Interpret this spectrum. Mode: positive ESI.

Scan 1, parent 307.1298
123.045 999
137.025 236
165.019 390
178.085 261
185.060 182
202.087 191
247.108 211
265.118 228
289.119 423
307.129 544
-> Best ion formula, uncertain: C15H19N2O5+. Elutes at 3.1 min.
Peak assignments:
- 307.129 C15H19N2O5+ precursor
- 289.119 C15H17N2O4+
- 265.118 C13H17N2O4+
- 247.108 C13H15N2O3+
- 202.087 C12H12NO2+
- 185.060 C12H9O2+
- 165.019 C8H5O4+
- 137.025 C7H5O3+

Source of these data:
Sample origin: Ceratotherium simum simum
Instrument: maXis
Preparation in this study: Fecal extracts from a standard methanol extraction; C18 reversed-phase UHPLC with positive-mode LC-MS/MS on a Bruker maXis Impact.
Study design: Untargeted metabolomics of fecal extracts from southern white rhinoceros sampled as numbered animals and wells.
Method: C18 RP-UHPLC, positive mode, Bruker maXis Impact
Material: feces
Extract: methanol
Dataset: SD Zoo - TheWilds - Maxis
